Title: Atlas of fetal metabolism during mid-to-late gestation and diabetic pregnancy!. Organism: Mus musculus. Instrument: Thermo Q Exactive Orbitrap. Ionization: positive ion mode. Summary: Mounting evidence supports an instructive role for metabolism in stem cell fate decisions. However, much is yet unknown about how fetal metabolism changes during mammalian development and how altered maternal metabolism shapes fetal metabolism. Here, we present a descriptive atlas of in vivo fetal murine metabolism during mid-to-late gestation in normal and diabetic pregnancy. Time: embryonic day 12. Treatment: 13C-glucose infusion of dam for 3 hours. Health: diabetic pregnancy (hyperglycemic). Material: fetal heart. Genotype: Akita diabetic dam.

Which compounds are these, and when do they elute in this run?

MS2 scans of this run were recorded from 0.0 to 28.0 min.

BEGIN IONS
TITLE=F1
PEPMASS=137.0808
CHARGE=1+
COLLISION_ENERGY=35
55.0549 1
71.0498 100 C4H7O+ loss of CH6O3
83.0497 31 C5H7O+ loss of 3 H2O
89.0602 7 C4H9O2+ loss of CH4O2
101.0601 9 C5H9O2+ loss of 2 H2O
119.0705 38 C5H11O3+ loss of H2O
137.0811 3 precursor
END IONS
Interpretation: The ion is C5H13O4+. Estimated probability 1.00. Retention time: 4.16 min.

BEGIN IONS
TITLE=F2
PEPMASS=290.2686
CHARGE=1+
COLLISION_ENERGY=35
58.0658 3
74.0607 6 C3H8NO+
88.0761 6 C4H10NO+
118.0867 7 C5H12NO2+ loss of C11H24O
122.0815 13 C4H12NO3+ loss of C12H24
242.2225 4
242.2479 96 C15H32NO+ loss of CH4O2
246.0082 6
272.2580 8 C16H34NO2+ loss of H2O
290.2688 100 precursor
END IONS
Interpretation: Likely formula C16H35NO3 ([M+H]+, ion C16H36NO3+). Estimated probability 0.78. Retention time: 22.89 min.
Ranked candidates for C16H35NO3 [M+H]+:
- N,N-bis(2-hydroxyethyl)dodecan-1-amine oxide, CCCCCCCCCCCC[N+]([O-])(CCO)CCO, p=46%
- not listed, p=54%

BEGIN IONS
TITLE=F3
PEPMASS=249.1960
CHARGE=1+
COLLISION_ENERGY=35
137.1079 46 C8H13N2+ loss of C7H12O
151.1236 31 C9H15N2+ loss of C6H10O
161.0969 35 C11H13O+ loss of C4H12N2
165.1022 52 C9H13N2O+ loss of C6H12
179.1185 38 C10H15N2O+ loss of C5H10
204.1760 24 C14H22N+ loss of CH3NO
221.2013 100 C14H25N2+ loss of CO
222.1857 52 C14H24NO+ loss of HCN
232.1712 18 C15H22NO+ loss of NH3
249.1962 88 precursor
END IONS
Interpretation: The ion is C15H25N2O+. Estimated probability 0.92. Retention time: 23.00 min.

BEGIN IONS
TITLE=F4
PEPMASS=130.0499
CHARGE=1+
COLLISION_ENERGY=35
84.0450 2
85.0483 5
86.0517 20
86.0599 4 C4H8NO+ loss of CO2
87.0558 3
90.0341 2
90.0555 100
90.0801 2
114.0664 4
115.0504 3
END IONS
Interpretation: The ion is C5H8NO3+. This ion alone may not settle the call. Estimated probability 0.98. Retention time: 7.75 min.

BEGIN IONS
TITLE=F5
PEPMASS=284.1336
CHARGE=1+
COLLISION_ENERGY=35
85.0289 15 C4H5O2+ loss of C6H17NO6
86.0969 25 C5H12N+ loss of C5H10O8
104.0710 33 C4H10NO2+ loss of C6H12O6
122.0814 100 C4H12NO3+ loss of C6H10O5
124.9999 22
128.0707 16 C6H10NO2+ loss of C4H12O6
146.0811 49 C6H12NO3+ loss of C4H10O5
164.0918 26 C6H14NO4+ loss of C4H8O4
184.0735 28 C9H12O4+•
248.1129 27 C10H18NO6+ loss of 2 H2O
END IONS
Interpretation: Likely formula C10H21NO8 ([M+H]+, ion C10H22NO8+). Estimated probability 0.97. Retention time: 7.22 min.

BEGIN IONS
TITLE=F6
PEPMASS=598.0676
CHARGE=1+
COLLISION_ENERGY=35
97.0017 1
97.0289 100 C5H5O2+
97.0533 2
113.0348 2
176.9949 3
209.0565 2
227.0668 4
END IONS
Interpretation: Likely formula C15H22N2O18P2 ([M+NH4]+, ion C15H26N3O18P2+). Class: Pyrimidine nucleotides. Estimated probability 0.97. Retention time: 11.59 min.
Ranked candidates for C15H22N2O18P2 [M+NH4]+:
- Uridine 5'-diphosphoglucuronic acid, O=C(O)C1OC(OP(=O)(O)OP(=O)(O)OCC2OC(n3ccc(=O)[nH]c3=O)C(O)C2O)C(O)C(O)C1O, p=30%
- O=CC(O)C(O)C(O)C(O)C(=O)OP(=O)(OCC1OC(n2ccc(=O)[nH]c2=O)C(O)C1O)OP(=O)(O)O, p=7%
- O=C(O)C1OC(OC2C(COP(=O)(O)OP(=O)(O)O)OC(n3ccc(=O)[nH]c3=O)C2O)C(O)C(O)C1O, p=6%
- O=C(O)C1OC(O)C(OP(=O)(O)OP(=O)(O)OCC2OC(n3ccc(=O)[nH]c3=O)C(O)C2O)C(O)C1O, p=5%
- not listed, p=52%

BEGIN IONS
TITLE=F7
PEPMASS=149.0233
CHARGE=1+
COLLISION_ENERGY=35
65.0394 4 C5H5+ loss of C3O3
73.0656 4
121.0289 14 C7H5O2+ loss of CO
149.0233 100 precursor
END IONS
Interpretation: The ion is C8H5O3+. Estimated probability 1.00. Retention time: 23.05 min.

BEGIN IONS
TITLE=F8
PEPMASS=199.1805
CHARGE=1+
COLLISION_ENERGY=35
69.0706 12 C5H9+ loss of C6H14N2O
74.0971 100 C4H12N+ loss of C7H11NO
100.0764 49 C5H10NO+ loss of C6H13N
111.1175 14 C8H15+ loss of C3H8N2O
117.8975 11
199.1809 44 precursor
END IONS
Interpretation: Likely formula C11H22N2O ([M+H]+, ion C11H23N2O+). Estimated probability 0.90. Retention time: 15.05 min.
Ranked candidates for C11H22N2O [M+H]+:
- 3-cyclohexyl-1,1-diethylurea, CCN(CC)C(=O)NC1CCCCC1, p=12%
- not listed, p=88%

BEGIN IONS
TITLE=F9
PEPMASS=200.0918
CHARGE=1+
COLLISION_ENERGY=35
70.0658 65 C4H8N+ loss of C5H6O4
83.0498 7 C5H7O+ loss of C4H7NO3
85.0289 8 C4H5O2+ loss of C5H9NO2
102.0918 24 C5H12NO+ loss of C4H2O3
116.0362 2
116.0709 100 C5H10NO2+ loss of C4H4O2
142.1037 2
154.0863 13 C8H12NO2+ loss of CH2O2
182.1350 4
200.0917 11 precursor
END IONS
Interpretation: Likely formula C9H13NO4 ([M+H]+, ion C9H14NO4+). Estimated probability 0.98. Retention time: 3.47 min.
Ranked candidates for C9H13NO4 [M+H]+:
- 1-(3-oxobutanoyl)pyrrolidine-2-carboxylic acid, CC(=O)CC(=O)N1CCCC1C(=O)O (in silico), p=14%
- 1-(4-oxobutanoyl)pyrrolidine-2-carboxylic acid, O=CCCC(=O)N1CCCC1C(=O)O, p=6%
- (2-oxo-2-pyrrolidin-2-ylacetyl) propanoate, CCC(=O)OC(=O)C(=O)C1CCCN1, p=6%
- not listed, p=74%

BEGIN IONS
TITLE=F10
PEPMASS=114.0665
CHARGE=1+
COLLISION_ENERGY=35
68.0501 1
72.0451 4 C3H6NO+ loss of CH2N2
86.0719 10 C3H8N3+ loss of CO
104.0823 3
114.0665 100 precursor
END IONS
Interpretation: The ion is C4H8N3O+. Estimated probability 1.00. Retention time: 4.01 min.
Ranked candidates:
- Creatinine, Cn1cc(O)nc1N as [M+H]+, p=14%
- Creatine, CN(CC(=O)O)C(=N)N as [M+H-H2O]+, p=12%
- not listed, p=74%

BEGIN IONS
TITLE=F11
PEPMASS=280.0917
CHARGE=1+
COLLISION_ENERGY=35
86.0970 9 C5H12N+ loss of C3H8NaO6P
104.1074 40 C5H14NO+ choline
176.9930 2
220.9300 1
220.9837 1
221.0186 100 C5H11NaO6P+ (piece *CCOP(=O)([O-])OCC(O)CO)
280.0920 6 precursor
END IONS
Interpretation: Best structure, with high confidence: Glycero-3-phosphocholine, C[N+](C)(C)CCOP(=O)([O-])OCC(O)CO (C8H20NO6P, [M+Na]+). Estimated probability 0.98. Retention time: 7.17 min.
Ranked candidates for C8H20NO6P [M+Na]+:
- Glycero-3-phosphocholine, C[N+](C)(C)CCOP(=O)([O-])OCC(O)CO, p=98%
- not listed, p=2%

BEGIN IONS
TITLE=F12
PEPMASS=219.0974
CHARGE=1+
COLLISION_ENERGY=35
84.0450 39 C4H6NO+ loss of C4H9NO4
90.0556 12 C3H8NO2+ loss of C5H7NO3
102.0554 1
129.0663 3
130.0500 100 C5H8NO3+ loss of C3H7NO2
147.0766 2
156.0660 3
173.0918 2
184.0607 28 C8H10NO4+ loss of H2O + NH3
203.1438 4
END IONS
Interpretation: Likely formula C8H14N2O5 ([M+H]+, ion C8H15N2O5+). Class: Carboxylic acids and derivatives. Estimated probability 0.98. Retention time: 4.85 min.
Ranked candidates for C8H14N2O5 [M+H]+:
- N-lactoylglutamine, CC(O)C(=O)NC(CCC(N)=O)C(=O)O, p=49%
- not listed, p=51%

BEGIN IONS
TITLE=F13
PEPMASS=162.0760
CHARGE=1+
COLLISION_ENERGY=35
72.0453 2
86.0606 3
88.0402 3
90.0555 8 C3H8NO2+ loss of C3H4O2
114.0553 37 C5H8NO2+ loss of CH4O2
116.0710 9 C5H10NO2+ loss of CH2O2
127.0755 2
134.0817 7 C5H12NO3+ loss of CO
144.0656 100 C6H10NO3+ loss of H2O
162.0773 4 precursor
END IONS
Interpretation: The ion is C6H12NO4+. Estimated probability 0.98. Retention time: 3.52 min.

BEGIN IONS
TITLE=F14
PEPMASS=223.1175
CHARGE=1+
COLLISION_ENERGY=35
57.0344 36 C3H5O+ loss of C6H14O5
75.0447 85 C3H7O2+ loss of C6H12O4
85.0655 7 C5H9O+ loss of C4H10O5
87.0446 18 C4H7O2+ loss of C5H12O4
93.0551 24 C3H9O3+ loss of C6H10O3
101.0602 16 C5H9O2+ loss of C4H10O4
113.0600 5 C6H9O2+ loss of C3H10O4
120.0813 8
131.0704 100 C6H11O3+ loss of C3H8O3
149.0237 19
END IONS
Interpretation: Likely formula C9H18O6 ([M+H]+, ion C9H19O6+). Estimated probability 0.99. Retention time: 2.75 min.
Ranked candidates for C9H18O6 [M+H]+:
- OCC(O)COCC1COC(CO)CO1, p=16%
- OCC(O)COCC(O)COCC1CO1 (in silico), p=7%
- 3-[3-hydroxy-2-(oxiran-2-ylmethoxy)propoxy]propane-1,2-diol, OCC(O)COCC(CO)OCC1CO1, p=7%
- OCC(O)COCC1COCC(CO)O1, p=4%
- not listed, p=66%

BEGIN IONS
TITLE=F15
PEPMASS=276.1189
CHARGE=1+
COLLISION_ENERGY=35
84.0450 29 C4H6NO+ loss of C6H12N2O5
101.0714 8 C4H9N2O+ loss of C6H9NO5
102.0553 3
130.0500 100 C5H8NO3+ loss of C5H10N2O3
147.0765 26 C5H11N2O3+ loss of C5H7NO3
168.0652 4 C8H10NO3+ loss of C2H8N2O3
196.0609 4 C9H10NO4+ loss of CH8N2O2
234.1855 14
241.0820 4
242.0659 3
END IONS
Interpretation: The ion is C10H18N3O6+. Estimated probability 1.00. Retention time: 8.57 min.

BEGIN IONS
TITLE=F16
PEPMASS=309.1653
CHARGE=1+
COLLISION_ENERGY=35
81.0344 8 C5H5O+
84.0451 8
84.0813 46 C5H10N+
96.0451 7 C5H6NO+
110.0606 7 C6H8NO+ loss of C6H17NO6
128.0707 74 C6H10NO2+ loss of C6H15NO5
130.0864 35 C6H12NO2+ loss of C6H13NO5
225.1234 100 C11H17N2O3+ loss of CH8O4
255.1349 8 C12H19N2O4+ loss of 3 H2O
273.1446 17 C12H21N2O5+ loss of 2 H2O
END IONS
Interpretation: [M+H]+ of C12H24N2O7. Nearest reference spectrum fructosyl-lysine, NC(CCCCNCC(=O)C(O)C(O)C(O)CO)C(=O)O; the fit is partial, so an isomer is as likely. Retention time: 10.39 min.

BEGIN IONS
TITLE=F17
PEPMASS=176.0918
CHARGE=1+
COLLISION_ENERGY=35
74.0609 3
98.0607 3
100.0760 7 C5H10NO+ loss of C2H4O3
102.0556 3
104.0710 12 C4H10NO2+ loss of C3H4O2
128.0708 71 C6H10NO2+ loss of CH4O2
130.0867 4
148.0969 20 C6H14NO3+ loss of CO
158.0812 100 C7H12NO3+ loss of H2O
176.0919 12 precursor
END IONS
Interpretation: Likely formula C7H13NO4 ([M+H]+, ion C7H14NO4+). Estimated probability 0.84. Retention time: 3.08 min.
Ranked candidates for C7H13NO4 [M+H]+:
- O=C1OCCC1NC(CO)CO (in silico), p=9%
- 4-(2,3-dihydroxypropyl)morpholin-3-one, O=C1COCCN1CC(O)CO, p=4%
- O=CCCN(C=O)C(CO)CO (in silico), p=3%
- not listed, p=84%

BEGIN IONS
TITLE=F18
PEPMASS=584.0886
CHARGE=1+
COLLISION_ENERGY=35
97.0289 100 C5H5O2+
97.0543 2
113.0350 3
176.9950 4
178.9505 1
209.0566 1
227.0661 5 C9H11N2O5+
END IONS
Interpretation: The ion is C15H28N3O17P2+. Estimated probability 1.00. Retention time: 9.72 min.
Ranked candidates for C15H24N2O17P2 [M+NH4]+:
- O=CC(O)C(O)C(O)C(CO)OP(=O)(OCC1OC(n2ccc(=O)[nH]c2=O)C(O)C1O)OP(=O)(O)O, p=10%
- Uridine diphosphate glucose, O=c1nc(O)ccn1C1OC(COP(=O)(O)OP(=O)(O)OC2OC(CO)C(O)C(O)C2O)C(O)C1O, p=8%
- O=c1ccn(C2OC(COP(=O)(O)OP(=O)(O)OC3OC(C(O)CO)C(O)C3O)C(O)C2O)c(=O)[nH]1, p=8%
- O=c1ccn(C2OC(COP(=O)(OC3OC(CO)C(O)C(O)C3O)OP(=O)(O)O)C(O)C2O)c(=O)[nH]1, p=5%
- O=c1ccn(C2OC(COP(=O)(O)OP(=O)(O)OCC3(O)OC(CO)C(O)C3O)C(O)C2O)c(=O)[nH]1, p=4%
- not listed, p=65%

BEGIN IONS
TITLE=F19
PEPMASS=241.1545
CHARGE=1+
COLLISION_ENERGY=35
58.0660 1 C3H8N+ loss of C9H13NO3
84.0815 1 C5H10N+ loss of C7H11NO3
125.1072 2 C7H13N2+ loss of C5H8O3
128.1074 1 C7H14NO+ loss of C5H7NO2
171.1127 4 C8H15N2O2+ loss of C4H6O
196.0969 2 C10H14NO3+ loss of C2H7N
209.0596 1
241.1548 100 precursor
END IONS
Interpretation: Tentative composition C12H21N2O3+. Estimated probability 0.78. Retention time: 3.95 min.

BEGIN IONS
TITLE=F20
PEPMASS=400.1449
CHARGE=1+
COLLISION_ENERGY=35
76.0400 17 C2H6NO2+
85.0290 9 C4H5O2+
88.0399 29 C3H6NO2+
91.0394 12 C3H7O3+
97.0288 30 C5H5O2+
127.0392 10 C6H7O3+
154.0497 22 C7H8NO3+
193.1338 58
202.0711 100 C8H12NO5+ loss of C6H14O7
220.0816 99 C8H14NO6+ loss of C6H12O6
END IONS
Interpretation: Likely formula C14H25NO12 ([M+H]+, ion C14H26NO12+). Estimated probability 0.98. Retention time: 9.11 min.
Ranked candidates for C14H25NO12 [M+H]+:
- O=C(O)CNCC1(O)OC(CO)C(OC2OC(CO)C(O)C(O)C2O)C1O, p=15%
- not listed, p=85%

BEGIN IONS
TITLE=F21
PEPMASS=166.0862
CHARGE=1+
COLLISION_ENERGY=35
74.0241 2 C2H4NO2+ loss of C7H8
76.0057 2
111.8691 2
118.0868 4
120.0809 33 C8H10N+ loss of CH2O2
121.0886 9 C8H11N+•
124.0869 6
149.0235 2
161.1806 2
166.0862 100 precursor
END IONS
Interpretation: Likely formula C9H11NO2 ([M+H]+, ion C9H12NO2+). Estimated probability 0.97. Retention time: 5.11 min.
Ranked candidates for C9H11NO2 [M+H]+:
- Phenylalanine, NC(Cc1ccccc1)C(=O)O, p=14%
- not listed, p=86%
